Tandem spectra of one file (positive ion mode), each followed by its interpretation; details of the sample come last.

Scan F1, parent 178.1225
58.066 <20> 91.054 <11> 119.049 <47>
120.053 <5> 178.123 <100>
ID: Composition C11H16NO+; not identified further. Likely class: Benzene and substituted derivatives. Eluted at 4.0 min.
Peak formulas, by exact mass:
- 58.066 = C3H8N+
- 91.054 = C7H7+ (loss of C4H9NO)
- 119.049 = C8H7O+ (loss of C3H9N)
- 178.123 = C11H16NO+ precursor
Chance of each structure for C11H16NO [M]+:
- (3-formylphenyl)methyl-trimethylazanium, C[N+](C)(C)Cc1cccc(C=O)c1 0.34
- (2-formylphenyl)methyl-trimethylazanium, C[N+](C)(C)Cc1ccccc1C=O 0.27
- trimethyl(phenacyl)azanium, C[N+](C)(C)CC(=O)c1ccccc1 0.16
- (4-formylphenyl)methyl-trimethylazanium, C[N+](C)(C)Cc1ccc(C=O)cc1 0.04
- other 0.19

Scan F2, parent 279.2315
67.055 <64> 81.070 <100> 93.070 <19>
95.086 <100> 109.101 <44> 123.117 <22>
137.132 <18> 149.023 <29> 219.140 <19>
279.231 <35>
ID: Composition C18H31O2+; not identified further. Likely class: Fatty Acyls. Eluted at 3.9 min.
Peak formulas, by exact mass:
- 67.055 = C5H7+
- 81.070 = C6H9+
- 93.070 = C7H9+
- 95.086 = C7H11+
- 109.101 = C8H13+
- 123.117 = C9H15+
- 137.132 = C10H17+
- 279.231 = C18H31O2+ precursor

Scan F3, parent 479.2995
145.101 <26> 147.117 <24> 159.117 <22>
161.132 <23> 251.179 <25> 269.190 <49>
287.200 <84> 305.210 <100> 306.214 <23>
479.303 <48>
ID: Likely formula C27H42O7 ([M+H]+, ion C27H43O7+). Likely class: Steroids and steroid derivatives. Eluted at 3.9 min.
Peak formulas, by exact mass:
- 145.101 = C11H13+
- 147.117 = C11H15+
- 159.117 = C12H15+
- 161.132 = C12H17+
- 251.179 = C19H23+
- 269.190 = C19H25O+
- 287.200 = C19H27O2+
- 305.210 = C19H29O3+
- 479.303 = C27H43O7+ precursor

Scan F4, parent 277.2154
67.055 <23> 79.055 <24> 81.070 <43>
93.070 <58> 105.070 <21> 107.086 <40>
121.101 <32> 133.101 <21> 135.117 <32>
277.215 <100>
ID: The ion is best explained as C18H29O2+. Eluted at 3.7 min.
Peak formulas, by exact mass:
- 67.055 = C5H7+
- 79.055 = C6H7+
- 81.070 = C6H9+
- 93.070 = C7H9+
- 105.070 = C8H9+
- 107.086 = C8H11+
- 121.101 = C9H13+
- 133.101 = C10H13+
- 135.117 = C10H15+
- 277.215 = C18H29O2+ precursor

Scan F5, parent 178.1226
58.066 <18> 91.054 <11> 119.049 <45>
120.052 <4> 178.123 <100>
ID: Composition C11H16NO+; not identified further. Likely class: Benzene and substituted derivatives. Eluted at 3.8 min.
Peak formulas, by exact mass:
- 58.066 = C3H8N+
- 91.054 = C7H7+ (loss of C4H9NO)
- 119.049 = C8H7O+ (loss of C3H9N)
- 178.123 = C11H16NO+ precursor
Chance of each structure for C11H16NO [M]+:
- (3-formylphenyl)methyl-trimethylazanium, C[N+](C)(C)Cc1cccc(C=O)c1 0.34
- (2-formylphenyl)methyl-trimethylazanium, C[N+](C)(C)Cc1ccccc1C=O 0.27
- trimethyl(phenacyl)azanium, C[N+](C)(C)CC(=O)c1ccccc1 0.16
- (4-formylphenyl)methyl-trimethylazanium, C[N+](C)(C)Cc1ccc(C=O)cc1 0.04
- other 0.19

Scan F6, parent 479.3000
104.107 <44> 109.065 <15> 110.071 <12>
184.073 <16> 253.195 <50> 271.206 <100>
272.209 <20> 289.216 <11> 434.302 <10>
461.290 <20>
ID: Likely formula C27H42O7 ([M+H]+, ion C27H43O7+). Likely class: Steroids and steroid derivatives. Eluted at 3.7 min.
Peak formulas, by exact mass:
- 109.065 = C7H9O+
- 184.073 = C9H12O4+•
- 253.195 = C19H25+
- 271.206 = C19H27O+
- 289.216 = C19H29O2+
- 461.290 = C27H41O6+ (loss of H2O)

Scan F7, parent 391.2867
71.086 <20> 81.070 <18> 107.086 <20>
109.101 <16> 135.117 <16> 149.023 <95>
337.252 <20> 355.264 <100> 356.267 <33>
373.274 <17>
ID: Composition C24H39O4+; not identified further. Likely class: Steroids and steroid derivatives. Eluted at 3.7 min.
Peak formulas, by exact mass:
- 71.086 = C5H11+
- 81.070 = C6H9+
- 107.086 = C8H11+
- 109.101 = C8H13+
- 135.117 = C10H15+
- 149.023 = C8H5O3+
- 337.252 = C24H33O+ (loss of 3 H2O)
- 355.264 = C24H35O2+ (loss of 2 H2O)
- 373.274 = C24H37O3+ (loss of H2O)
Chance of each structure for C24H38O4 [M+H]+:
- CC(CCC(=O)O)C1CCC2C3CC(=O)C4CC(O)CCC4(C)C3CCC12C 0.11
- 3beta-Hydroxy-11-oxo-5beta-cholan-24-oic Acid, CC(CCC(=O)O)C1CCC2C3CCC4CC(O)CCC4(C)C3C(=O)CC12C 0.06
- 3beta,7beta-Dihydroxychol-5-en-24-oic Acid, CC(CCC(=O)O)C1CCC2C3C(O)C=C4CC(O)CCC4(C)C3CCC12C 0.06
- 3alpha,12beta-Dihydroxy-5beta-chol-9(11)-en-24-oic Acid, CC(CCC(=O)O)C1CCC2C3CCC4CC(O)CCC4(C)C3=CC(O)C12C 0.05
- CC(CCC(=O)O)C1CCC2C3C4OC4C4CC(O)CCC4(C)C3CCC12C 0.03
- other 0.69

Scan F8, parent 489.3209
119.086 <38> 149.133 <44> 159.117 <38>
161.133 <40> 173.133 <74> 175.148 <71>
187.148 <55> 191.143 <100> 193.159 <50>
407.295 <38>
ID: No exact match. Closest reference: ilexgeninA, CC1CCC2(C(=O)O)CCC3(C)C(=CCC4C5(C)CCC(O)C(C)(C(=O)O)C5CCC43C)C2C1(C)O ([M+H]+ 503.3367), shifted by -14.0157 (-CH2). (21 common, 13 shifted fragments) Formula C29H44O6, [M+H]+. Treat the relationship as a lead only. Eluted at 4.0 min.
Peak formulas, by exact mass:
- 119.086 = C9H11+
- 149.133 = C11H17+
- 159.117 = C12H15+
- 161.133 = C12H17+
- 173.133 = C13H17+
- 175.148 = C13H19+
- 187.148 = C14H19+
- 193.159 = C13H21O+
- 407.295 = C28H39O2+ (loss of CH6O4)

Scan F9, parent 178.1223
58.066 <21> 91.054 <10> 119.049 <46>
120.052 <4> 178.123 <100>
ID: Composition C11H16NO+; not identified further. Likely class: Benzene and substituted derivatives. Eluted at 3.6 min.
Peak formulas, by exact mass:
- 58.066 = C3H8N+
- 91.054 = C7H7+ (loss of C4H9NO)
- 119.049 = C8H7O+ (loss of C3H9N)
- 178.123 = C11H16NO+ precursor
Chance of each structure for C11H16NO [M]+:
- (3-formylphenyl)methyl-trimethylazanium, C[N+](C)(C)Cc1cccc(C=O)c1 0.34
- (2-formylphenyl)methyl-trimethylazanium, C[N+](C)(C)Cc1ccccc1C=O 0.27
- trimethyl(phenacyl)azanium, C[N+](C)(C)CC(=O)c1ccccc1 0.16
- (4-formylphenyl)methyl-trimethylazanium, C[N+](C)(C)Cc1ccc(C=O)cc1 0.04
- other 0.19

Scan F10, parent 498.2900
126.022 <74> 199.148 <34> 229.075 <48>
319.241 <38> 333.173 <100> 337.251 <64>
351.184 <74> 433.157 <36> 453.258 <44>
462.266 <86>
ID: Taurocholic acid, CC(CCC(=O)NCCS(=O)(=O)O)C1CCC2C3C(O)CC4CC(O)CCC4(C)C3CC(O)C12C or a close isomer (C26H45NO7S, [M+H-H2O]+). Likely class: Steroids and steroid derivatives. Eluted at 4.0 min.
Peak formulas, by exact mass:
- 126.022 = C2H8NO3S+
- 199.148 = C15H19+
- 229.075 = C7H17O6S+
- 319.241 = C24H31+
- 333.173 = C16H29O5S+
- 337.251 = C24H33O+
- 351.184 = C16H31O6S+
- 462.266 = C26H40NO4S+ (loss of 2 H2O)
Chance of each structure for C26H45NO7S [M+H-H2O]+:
- Taurocholic acid, CC(CCC(=O)NCCS(=O)(=O)O)C1CCC2C3C(O)CC4CC(O)CCC4(C)C3CC(O)C12C 0.20
- CC(CCC(=O)NCCS(=O)(=O)O)C1CCC2C3(O)CCC4CC(O)CCC4(C)C3CC(O)C12C 0.07
- taurohyocholic acid, CC(CCC(=O)NCCS(=O)(=O)O)C1CCC2C3C(O)C(O)C4CC(O)CCC4(C)C3CCC12C 0.03
- other 0.70

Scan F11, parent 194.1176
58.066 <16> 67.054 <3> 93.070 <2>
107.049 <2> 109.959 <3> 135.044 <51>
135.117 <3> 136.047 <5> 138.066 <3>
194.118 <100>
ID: Composition C11H16NO2+; not identified further. Eluted at 3.9 min.
Peak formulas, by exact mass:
- 58.066 = C3H8N+
- 67.054 = C5H7+
- 93.070 = C7H9+
- 107.049 = C7H7O+ (loss of C4H9NO)
- 135.044 = C8H7O2+ (loss of C3H9N)
- 135.117 = C10H15+ (loss of CHNO2)
- 194.118 = C11H16NO2+ precursor
Chance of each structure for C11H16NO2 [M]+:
- (4-carboxyphenyl)methyl-trimethylazanium, C[N+](C)(C)Cc1ccc(C(=O)O)cc1 0.15
- other 0.85

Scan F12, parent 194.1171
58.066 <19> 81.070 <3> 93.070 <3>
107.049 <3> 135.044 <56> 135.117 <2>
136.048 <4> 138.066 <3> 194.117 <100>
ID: Composition C11H16NO2+; not identified further. Eluted at 3.6 min.
Peak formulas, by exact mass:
- 58.066 = C3H8N+
- 81.070 = C6H9+
- 93.070 = C7H9+
- 107.049 = C7H7O+ (loss of C4H9NO)
- 135.044 = C8H7O2+ (loss of C3H9N)
- 135.117 = C10H15+ (loss of CHNO2)
- 194.117 = C11H16NO2+ precursor
Chance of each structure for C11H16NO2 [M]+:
- (4-carboxyphenyl)methyl-trimethylazanium, C[N+](C)(C)Cc1ccc(C(=O)O)cc1 0.30
- other 0.70

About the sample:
Species: Mus musculus
MS platform: Q Exactive
Preparation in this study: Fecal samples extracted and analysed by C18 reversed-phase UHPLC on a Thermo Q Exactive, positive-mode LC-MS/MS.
Latitude and longitude as deposited: 42.06 N, 87.67 W
Medium: regular chow diet
Strain: C57BL/6N
Treatment: control (no sleep disruption)
Time: day 4 of sleep disruption
Method: C18 RP UHPLC, Q Exactive, positive mode
Material: feces
Project: ONR MouseStudy
